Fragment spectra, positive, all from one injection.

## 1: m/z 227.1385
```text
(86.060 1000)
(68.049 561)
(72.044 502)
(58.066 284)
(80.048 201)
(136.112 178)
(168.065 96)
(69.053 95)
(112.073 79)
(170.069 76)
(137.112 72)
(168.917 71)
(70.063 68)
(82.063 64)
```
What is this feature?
[M+H]+ of C11H18N2O3. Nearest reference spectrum cyclo(L-Leu-L-4-Hyp), CC(C)CC1NC(=O)C2CC(O)CN2C1=O; the fit is partial, so an isomer is as likely. (Organic acids and derivatives / Carboxylic acids and derivatives). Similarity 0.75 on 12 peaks. Observed at 0.7 min.
Assigned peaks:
136.112 = C9H14N+ loss of C2H5NO3
86.060 = C4H8NO+ loss of C7H11NO2
82.063 = C5H8N+ loss of C6H11NO3
80.048 = C5H6N+ loss of C6H13NO3
72.044 = C3H6NO+ loss of C8H13NO2
70.063 = C4H8N+ loss of C7H11NO3
68.049 = C4H6N+ loss of C7H13NO3
58.066 = C3H8N+ loss of C8H11NO3

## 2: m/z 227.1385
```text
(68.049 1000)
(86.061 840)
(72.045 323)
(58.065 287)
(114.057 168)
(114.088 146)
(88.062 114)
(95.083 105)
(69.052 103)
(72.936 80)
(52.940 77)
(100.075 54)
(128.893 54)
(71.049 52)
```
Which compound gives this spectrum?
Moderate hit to cyclo(L-Leu-L-4-Hyp), CC(C)CC1NC(=O)C2CC(O)CN2C1=O; C11H18N2O3 as [M+H]+. The formula is firmer than the structure. (Carboxylic acids and derivatives). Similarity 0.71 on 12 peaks. Observed at 0.8 min.
Assigned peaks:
86.061 = C4H8NO+ loss of C7H11NO2
72.045 = C3H6NO+ loss of C8H13NO2
68.049 = C4H6N+ loss of C7H13NO3
58.065 = C3H8N+ loss of C8H11NO3

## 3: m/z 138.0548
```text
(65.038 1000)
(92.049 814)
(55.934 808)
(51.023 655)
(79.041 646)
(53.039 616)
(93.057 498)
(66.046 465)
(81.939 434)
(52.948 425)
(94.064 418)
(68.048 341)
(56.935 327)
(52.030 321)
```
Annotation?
Ion formula C7H8NO2+; adduct and structure open. Class: Pyridines and derivatives. Observed at 0.9 min.
Assigned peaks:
94.064 = C6H8N+ loss of CO2
92.049 = C6H6N+ loss of CH2O2
68.048 = C4H6N+ loss of C3H2O2
65.038 = C5H5+ loss of C2H3NO2
53.039 = C4H5+ loss of C3H3NO2
51.023 = C4H3+ loss of C3H5NO2

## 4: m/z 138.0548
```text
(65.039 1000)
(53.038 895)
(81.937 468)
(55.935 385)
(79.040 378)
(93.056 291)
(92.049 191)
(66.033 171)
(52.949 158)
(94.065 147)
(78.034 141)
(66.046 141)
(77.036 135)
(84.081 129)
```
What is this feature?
Ion formula C7H8NO2+; adduct and structure open. Class: Pyridines and derivatives. Observed at 1.0 min.
Assigned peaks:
94.065 = C6H8N+ loss of CO2
92.049 = C6H6N+ loss of CH2O2
78.034 = C5H4N+ loss of C2H4O2
66.033 = C4H4N+ loss of C3H4O2
65.039 = C5H5+ loss of C2H3NO2
53.038 = C4H5+ loss of C3H3NO2

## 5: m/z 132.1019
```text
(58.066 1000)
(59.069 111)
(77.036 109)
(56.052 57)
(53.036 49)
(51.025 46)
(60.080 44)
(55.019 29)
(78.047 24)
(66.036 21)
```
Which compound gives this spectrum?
Ion formula C6H14NO2+; adduct and structure open. Class: Organonitrogen compounds. Observed at 1.1 min.
Assigned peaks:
60.080 = C3H10N+ loss of C3H4O2
58.066 = C3H8N+ loss of C3H6O2
Ranked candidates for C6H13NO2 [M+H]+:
Beta-alanine betaine, C[N+](C)(C)CCC(=O)[O-], p=0.63
other, p=0.37

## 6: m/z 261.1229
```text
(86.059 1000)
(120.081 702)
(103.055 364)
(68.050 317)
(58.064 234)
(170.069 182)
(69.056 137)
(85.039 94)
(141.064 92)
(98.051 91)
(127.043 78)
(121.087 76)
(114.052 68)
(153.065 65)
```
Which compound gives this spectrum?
C14H17N2O3+; most likely C14H16N2O3 as [M+H]+. No structure assigned. Class: Carboxylic acids and derivatives. Observed at 1.2 min.
Assigned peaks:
153.065 = C7H9N2O2+ loss of C7H8O
141.064 = C6H9N2O2+ loss of C8H8O
120.081 = C8H10N+ loss of C6H7NO3
103.055 = C8H7+ loss of C6H10N2O3
86.059 = C4H8NO+ loss of C10H9NO2
85.039 = C3H5N2O+ loss of C11H12O2
68.050 = C4H6N+ loss of C10H11NO3
58.064 = C3H8N+
Ranked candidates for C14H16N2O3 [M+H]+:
cyclo(Phe-4-Hyp), O=C1C(Cc2ccccc2)N=C(O)C2CC(O)CN12, p=0.44
cyclo(-L-Phe-D-6-Hyp), O=C1C(Cc2ccccc2)N=C(O)C2(O)CCCN12, p=0.21
O=C1NC(Cc2ccccc2)C(=O)N2CCC(O)C12, p=0.07
3S-hydroxylcyclo(S-Pro-S-Phe), O=C1NC(Cc2ccccc2)C(=O)N2C(O)CCC12, p=0.06
other, p=0.22

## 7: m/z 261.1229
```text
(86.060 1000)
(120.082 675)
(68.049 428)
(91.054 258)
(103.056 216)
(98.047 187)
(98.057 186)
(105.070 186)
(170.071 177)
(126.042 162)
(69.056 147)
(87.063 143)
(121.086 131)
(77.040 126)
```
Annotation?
C14H17N2O3+; most likely C14H16N2O3 as [M+H]+. No structure assigned. Class: Carboxylic acids and derivatives. Observed at 1.3 min.
Assigned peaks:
120.082 = C8H10N+ loss of C6H7NO3
105.070 = C8H9+ loss of C6H8N2O3
91.054 = C7H7+ loss of C7H10N2O3
86.060 = C4H8NO+ loss of C10H9NO2
77.040 = C6H5+ loss of C8H12N2O3
68.049 = C4H6N+ loss of C10H11NO3
Ranked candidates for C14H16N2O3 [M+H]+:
cyclo(Phe-4-Hyp), O=C1C(Cc2ccccc2)N=C(O)C2CC(O)CN12, p=0.43
cyclo(-L-Phe-D-6-Hyp), O=C1C(Cc2ccccc2)N=C(O)C2(O)CCCN12, p=0.21
O=C1NC(Cc2ccccc2)C(=O)N2CCC(O)C12, p=0.07
3S-hydroxylcyclo(S-Pro-S-Phe), O=C1NC(Cc2ccccc2)C(=O)N2C(O)CCC12, p=0.06
other, p=0.23

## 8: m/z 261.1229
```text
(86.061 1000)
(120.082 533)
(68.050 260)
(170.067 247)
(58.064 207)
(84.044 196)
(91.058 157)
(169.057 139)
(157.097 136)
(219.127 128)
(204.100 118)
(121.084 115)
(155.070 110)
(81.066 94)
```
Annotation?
C14H17N2O3+; most likely C14H16N2O3 as [M+H]+. No structure assigned. Class: Carboxylic acids and derivatives. Observed at 1.3 min.
Assigned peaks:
204.100 = C12H14NO2+ loss of C2H3NO
157.097 = C7H13N2O2+ loss of C7H4O
155.070 = C8H11O3+ loss of C6H6N2
86.061 = C4H8NO+ loss of C10H9NO2
84.044 = C4H6NO+ loss of C10H11NO2
68.050 = C4H6N+ loss of C10H11NO3
58.064 = C3H8N+
Ranked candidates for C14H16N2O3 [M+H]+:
cyclo(Phe-4-Hyp), O=C1C(Cc2ccccc2)N=C(O)C2CC(O)CN12, p=0.43
cyclo(-L-Phe-D-6-Hyp), O=C1C(Cc2ccccc2)N=C(O)C2(O)CCCN12, p=0.21
O=C1NC(Cc2ccccc2)C(=O)N2CCC(O)C12, p=0.07
3S-hydroxylcyclo(S-Pro-S-Phe), O=C1NC(Cc2ccccc2)C(=O)N2C(O)CCC12, p=0.06
other, p=0.23

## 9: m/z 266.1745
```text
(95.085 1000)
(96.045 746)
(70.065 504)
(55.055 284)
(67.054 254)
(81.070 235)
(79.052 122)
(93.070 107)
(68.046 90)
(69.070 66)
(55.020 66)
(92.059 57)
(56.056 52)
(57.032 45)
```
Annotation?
C15H24NO3+; most likely C15H23NO3 as [M+H]+. No structure assigned. Class: Organooxygen compounds. Observed at 1.7 min.
Assigned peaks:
96.045 = C5H6NO+ loss of C10H18O2
95.085 = C7H11+ loss of C8H13NO3
93.070 = C7H9+ loss of C8H15NO3
81.070 = C6H9+ loss of C9H15NO3
79.052 = C6H7+ loss of C9H17NO3
70.065 = C4H8N+ loss of C11H16O3
69.070 = C5H9+ loss of C10H15NO3
67.054 = C5H7+ loss of C10H17NO3
57.032 = C3H5O+
55.055 = C4H7+
Ranked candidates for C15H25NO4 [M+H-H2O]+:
CC(C(=O)CCCCC(O)C(C)O)C(=O)N1C=CCC1, p=0.10
other, p=0.90

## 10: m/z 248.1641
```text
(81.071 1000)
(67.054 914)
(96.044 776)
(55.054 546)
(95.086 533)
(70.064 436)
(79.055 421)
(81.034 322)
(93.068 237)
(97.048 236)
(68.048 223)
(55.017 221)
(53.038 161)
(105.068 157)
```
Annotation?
Ion formula C15H22NO2+; adduct and structure open. Observed at 1.7 min.
Assigned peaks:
105.068 = C8H9+ loss of C7H13NO2
96.044 = C5H6NO+ loss of C10H16O
95.086 = C7H11+ loss of C8H11NO2
93.068 = C7H9+ loss of C8H13NO2
81.071 = C6H9+ loss of C9H13NO2
81.034 = C5H5O+ loss of C10H17NO
79.055 = C6H7+ loss of C9H15NO2
70.064 = C4H8N+ loss of C11H14O2
68.048 = C4H6N+ loss of C11H16O2
67.054 = C5H7+ loss of C10H15NO2
55.054 = C4H7+ loss of C11H15NO2
55.017 = C3H3O+ loss of C12H19NO
53.038 = C4H5+ loss of C11H17NO2

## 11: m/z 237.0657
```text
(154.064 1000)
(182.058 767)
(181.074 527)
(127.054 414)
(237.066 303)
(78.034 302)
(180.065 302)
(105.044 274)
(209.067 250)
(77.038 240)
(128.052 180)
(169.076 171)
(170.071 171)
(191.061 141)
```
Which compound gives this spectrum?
C14H9N2O2+; most likely C14H8N2O2 as [M+H]+. No structure assigned. Observed at 2.1 min.
Assigned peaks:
237.066 = C14H9N2O2+ (precursor)
191.061 = C13H7N2+ loss of CH2O2
182.058 = C12H8NO+ loss of C2HNO
181.074 = C12H9N2+ loss of C2O2
154.064 = C11H8N+ loss of C3HNO2
127.054 = C10H7+ loss of C4H2N2O2
105.044 = C6H5N2+ loss of C8H4O2
78.034 = C5H4N+ loss of C9H5NO2
77.038 = C6H5+ loss of C8H4N2O2
Ranked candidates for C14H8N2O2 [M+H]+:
Quinolactacide, O=C1c2c([nH]c3ccccc3c2=O)-c2cccn21, p=0.48
1-hydroxy-9-oxo-10H-acridine-4-carbonitrile, N#Cc1ccc(O)c2c(=O)c3ccccc3[nH]c12, p=0.03
other, p=0.49

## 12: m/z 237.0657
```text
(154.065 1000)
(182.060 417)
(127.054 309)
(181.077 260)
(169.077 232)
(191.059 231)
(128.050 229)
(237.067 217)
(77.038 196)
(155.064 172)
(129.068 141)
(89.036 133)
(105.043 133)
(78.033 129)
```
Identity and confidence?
C14H9N2O2+; most likely C14H8N2O2 as [M+H]+. No structure assigned. Observed at 2.1 min.
Assigned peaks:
237.067 = C14H9N2O2+ (precursor)
191.059 = C13H7N2+ loss of CH2O2
182.060 = C12H8NO+ loss of C2HNO
181.077 = C12H9N2+ loss of C2O2
154.065 = C11H8N+ loss of C3HNO2
128.050 = C9H6N+ loss of C5H3NO2
127.054 = C10H7+ loss of C4H2N2O2
105.043 = C6H5N2+ loss of C8H4O2
78.033 = C5H4N+ loss of C9H5NO2
77.038 = C6H5+ loss of C8H4N2O2
Ranked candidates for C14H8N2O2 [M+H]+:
Quinolactacide, O=C1c2c([nH]c3ccccc3c2=O)-c2cccn21, p=0.48
1-hydroxy-9-oxo-10H-acridine-4-carbonitrile, N#Cc1ccc(O)c2c(=O)c3ccccc3[nH]c12, p=0.03
other, p=0.49

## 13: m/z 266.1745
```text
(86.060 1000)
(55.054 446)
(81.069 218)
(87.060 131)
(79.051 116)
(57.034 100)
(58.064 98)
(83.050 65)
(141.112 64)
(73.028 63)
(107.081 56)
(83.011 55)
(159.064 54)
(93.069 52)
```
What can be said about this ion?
C15H24NO3+; most likely C15H23NO3 as [M+H]+. No structure assigned. Observed at 2.4 min.
Assigned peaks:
93.069 = C7H9+ loss of C8H15NO3
86.060 = C4H8NO+ loss of C11H16O2
83.050 = C5H7O+ loss of C10H17NO2
83.011 = C4H3O2+ loss of C11H21NO
81.069 = C6H9+ loss of C9H15NO3
73.028 = C3H5O2+ loss of C12H19NO
58.064 = C3H8N+
57.034 = C3H5O+
55.054 = C4H7+

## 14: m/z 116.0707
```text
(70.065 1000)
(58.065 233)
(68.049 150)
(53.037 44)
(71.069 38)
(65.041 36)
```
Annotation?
[M+H]+ of C5H9NO2: Proline, O=C(O)C1CCCN1. Class: Carboxylic acids and derivatives. Observed at 2.8 min.
Assigned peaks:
70.065 = C4H8N+ pyrrolinium (proline/pyrrolidine immonium)
68.049 = C4H6N+ loss of CH4O2
58.065 = C3H8N+ loss of C2H2O2
53.037 = C4H5+ loss of CH5NO2
Ranked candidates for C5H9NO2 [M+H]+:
Proline, O=C(O)C1CCCN1, p=0.90
other, p=0.10

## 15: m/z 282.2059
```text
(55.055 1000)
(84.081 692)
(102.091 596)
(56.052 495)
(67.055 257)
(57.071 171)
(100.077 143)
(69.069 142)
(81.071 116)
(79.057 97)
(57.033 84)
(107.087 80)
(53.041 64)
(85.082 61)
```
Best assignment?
[M+H]+ of 1-[2-(hydroxymethyl)pyrrolidin-1-yl]-2-methyldec-8-ene-1,3-dione (C16H27NO3); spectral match. CC=CCCCCC(=O)C(C)C(=O)N1CCCC1CO No standard was run, so an isomer is possible. (Pyrrolidines). Observed at 2.9 min.
Assigned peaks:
102.091 = C5H12NO+ (piece *N1CCCC1CO)
100.077 = C5H10NO+ (piece *N1CCCC1CO)
84.081 = C5H10N+ loss of C11H18O3
81.071 = C6H9+
69.069 = C5H9+ (piece *CCC=CC)
67.055 = C5H7+
57.071 = C4H9+ (piece *CC=CC)
57.033 = C3H5O+
55.055 = C4H7+ (piece *CC=CC)

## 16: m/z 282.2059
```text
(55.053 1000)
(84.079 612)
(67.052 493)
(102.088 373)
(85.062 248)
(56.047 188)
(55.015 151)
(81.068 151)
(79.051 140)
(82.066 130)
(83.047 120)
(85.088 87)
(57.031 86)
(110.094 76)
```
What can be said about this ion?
Neutral formula C16H27NO3 ([M+H]+); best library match 1-[2-(hydroxymethyl)pyrrolidin-1-yl]-2-methyldec-8-ene-1,3-dione, SMILES CC=CCCCCC(=O)C(C)C(=O)N1CCCC1CO. Regioisomers cannot be ruled out by MS2. Compound class: Organoheterocyclic compounds / Pyrrolidines. Observed at 2.9 min.
Assigned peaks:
84.079 = C5H10N+ loss of C11H18O3
83.047 = C5H7O+ loss of C11H21NO2
82.066 = C5H8N+
81.068 = C6H9+
57.031 = C3H5O+
55.053 = C4H7+ (piece *CC=CC)

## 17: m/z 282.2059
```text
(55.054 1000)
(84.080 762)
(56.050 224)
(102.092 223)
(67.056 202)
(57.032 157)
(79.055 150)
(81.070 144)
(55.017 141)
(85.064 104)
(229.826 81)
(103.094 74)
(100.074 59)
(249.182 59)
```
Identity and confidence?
C16H27NO3, [M+H]+: 1-[2-(hydroxymethyl)pyrrolidin-1-yl]-2-methyldec-8-ene-1,3-dione or an isomer (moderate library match). CC=CCCCCC(=O)C(C)C(=O)N1CCCC1CO. Class: Pyrrolidines. Observed at 2.9 min.
Assigned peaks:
102.092 = C5H12NO+ loss of C11H16O2
100.074 = C5H10NO+ loss of C11H18O2
85.064 = C5H9O+ loss of C11H19NO2
84.080 = C5H10N+ loss of C11H18O3
81.070 = C6H9+
79.055 = C6H7+
57.032 = C3H5O+
56.050 = C3H6N+
55.054 = C4H7+
55.017 = C3H3O+

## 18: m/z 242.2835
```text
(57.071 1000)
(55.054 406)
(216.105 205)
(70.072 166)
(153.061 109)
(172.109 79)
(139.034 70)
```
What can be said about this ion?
Ion formula C16H36N+; adduct and structure open. Class: Organonitrogen compounds. Observed at 3.7 min.
Assigned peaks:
57.071 = C4H9+ loss of C12H27N
55.054 = C4H7+ loss of C12H29N

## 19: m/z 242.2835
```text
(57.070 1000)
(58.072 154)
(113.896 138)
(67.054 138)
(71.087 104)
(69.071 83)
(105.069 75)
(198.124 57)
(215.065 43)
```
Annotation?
Ion formula C16H36N+; adduct and structure open. Class: Organonitrogen compounds. Observed at 3.7 min.
Assigned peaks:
71.087 = C5H11+ loss of C11H25N
69.071 = C5H9+ loss of C11H27N
57.070 = C4H9+ loss of C12H27N

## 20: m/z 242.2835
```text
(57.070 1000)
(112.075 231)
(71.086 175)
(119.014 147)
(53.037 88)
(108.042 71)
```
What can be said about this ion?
Ion formula C16H36N+; adduct and structure open. Class: Organonitrogen compounds. Observed at 3.8 min.
Assigned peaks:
71.086 = C5H11+ loss of C11H25N
57.070 = C4H9+ loss of C12H27N

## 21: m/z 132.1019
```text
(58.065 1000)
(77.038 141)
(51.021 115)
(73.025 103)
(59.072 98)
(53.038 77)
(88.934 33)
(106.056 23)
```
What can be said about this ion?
Ion formula C6H14NO2+; adduct and structure open. Observed at 3.8 min.
Assigned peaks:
58.065 = C3H8N+ loss of C3H6O2
53.038 = C4H5+ loss of C2H9NO2
51.021 = C4H3+ loss of C2H11NO2
Ranked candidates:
Alanine betaine, CC(C(=O)[O-])[N+](C)(C)C as [M+H]+, p=0.28
(2-methoxy-2-oxoethyl)-trimethylazanium, COC(=O)C[N+](C)(C)C as [M]+, p=0.06
Beta-alanine betaine, C[N+](C)(C)CCC(=O)[O-] as [M+H]+, p=0.05
(3-hydroxy-2-oxopropyl)-trimethylazanium, C[N+](C)(C)CC(=O)CO as [M]+, p=0.03
other, p=0.58

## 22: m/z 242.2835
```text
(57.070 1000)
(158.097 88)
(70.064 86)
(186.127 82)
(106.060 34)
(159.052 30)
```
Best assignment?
Ion formula C16H36N+; adduct and structure open. Class: Organonitrogen compounds. Observed at 3.8 min.
Assigned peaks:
57.070 = C4H9+ loss of C12H27N

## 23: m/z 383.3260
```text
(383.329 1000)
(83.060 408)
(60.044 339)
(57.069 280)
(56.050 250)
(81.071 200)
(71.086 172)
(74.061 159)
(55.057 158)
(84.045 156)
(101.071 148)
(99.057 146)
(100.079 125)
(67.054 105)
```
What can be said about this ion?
Formula C22H42N2O3 ([M+H]+), rings plus double bonds: 3. No structure assigned. Observed at 3.9 min.
Assigned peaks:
383.329 = C22H43N2O3+ (precursor)
101.071 = C4H9N2O+
84.045 = C4H6NO+
83.060 = C4H7N2+
81.071 = C6H9+
74.061 = C3H8NO+
71.086 = C5H11+
67.054 = C5H7+
60.044 = C2H6NO+
57.069 = C4H9+
56.050 = C3H6N+

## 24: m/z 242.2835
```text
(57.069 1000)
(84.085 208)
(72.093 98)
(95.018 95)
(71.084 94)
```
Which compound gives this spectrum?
Ion formula C16H36N+; adduct and structure open. Class: Organonitrogen compounds. Observed at 4.0 min.
Assigned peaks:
71.084 = C5H11+ loss of C11H25N
57.069 = C4H9+ loss of C12H27N

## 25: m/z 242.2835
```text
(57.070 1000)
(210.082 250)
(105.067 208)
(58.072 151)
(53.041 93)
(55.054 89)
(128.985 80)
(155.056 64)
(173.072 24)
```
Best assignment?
Ion formula C16H36N+; adduct and structure open. Class: Organonitrogen compounds. Observed at 4.0 min.
Assigned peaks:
57.070 = C4H9+ loss of C12H27N
55.054 = C4H7+ loss of C12H29N

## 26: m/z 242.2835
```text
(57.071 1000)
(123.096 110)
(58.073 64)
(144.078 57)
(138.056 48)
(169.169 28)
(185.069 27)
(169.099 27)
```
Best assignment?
Ion formula C16H36N+; adduct and structure open. Class: Organonitrogen compounds. Observed at 4.1 min.
Assigned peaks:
57.071 = C4H9+ loss of C12H27N

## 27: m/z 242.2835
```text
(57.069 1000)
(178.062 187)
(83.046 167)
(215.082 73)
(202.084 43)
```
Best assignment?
Ion formula C16H36N+; adduct and structure open. Class: Organonitrogen compounds. Observed at 4.1 min.
Assigned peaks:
57.069 = C4H9+ loss of C12H27N

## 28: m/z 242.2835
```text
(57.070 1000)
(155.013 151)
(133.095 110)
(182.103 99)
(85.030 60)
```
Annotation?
Ion formula C16H36N+; adduct and structure open. Class: Organonitrogen compounds. Observed at 4.2 min.
Assigned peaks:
57.070 = C4H9+ loss of C12H27N

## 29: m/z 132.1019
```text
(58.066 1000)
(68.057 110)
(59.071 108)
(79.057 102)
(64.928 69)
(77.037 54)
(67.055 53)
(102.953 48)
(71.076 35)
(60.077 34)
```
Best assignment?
Ion formula C6H14NO2+; adduct and structure open. Observed at 4.7 min.
Assigned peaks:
67.055 = C5H7+ loss of CH7NO2
58.066 = C3H8N+ loss of C3H6O2
Ranked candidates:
Alanine betaine, CC(C(=O)[O-])[N+](C)(C)C as [M+H]+, p=0.28
(2-methoxy-2-oxoethyl)-trimethylazanium, COC(=O)C[N+](C)(C)C as [M]+, p=0.06
Beta-alanine betaine, C[N+](C)(C)CCC(=O)[O-] as [M+H]+, p=0.05
(3-hydroxy-2-oxopropyl)-trimethylazanium, C[N+](C)(C)CC(=O)CO as [M]+, p=0.03
other, p=0.58

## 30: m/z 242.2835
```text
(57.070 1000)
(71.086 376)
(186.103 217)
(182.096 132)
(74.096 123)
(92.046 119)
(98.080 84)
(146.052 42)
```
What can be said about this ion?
Ion formula C16H36N+; adduct and structure open. Class: Organonitrogen compounds. Observed at 4.8 min.
Assigned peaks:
74.096 = C4H12N+ loss of C12H24
71.086 = C5H11+ loss of C11H25N
57.070 = C4H9+ loss of C12H27N

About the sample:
Organisms in the study include: Scopulariopsis sp, Beauveria sp.
Mass spectrometer: 6545 Quadrupole Time-of-Flight
Sample metadata: material: fungal culture extract; extract: ethyl acetate; strain: CMB-F638
Dataset: FISH LIBRARY Lipodepsipeptides
MassIVE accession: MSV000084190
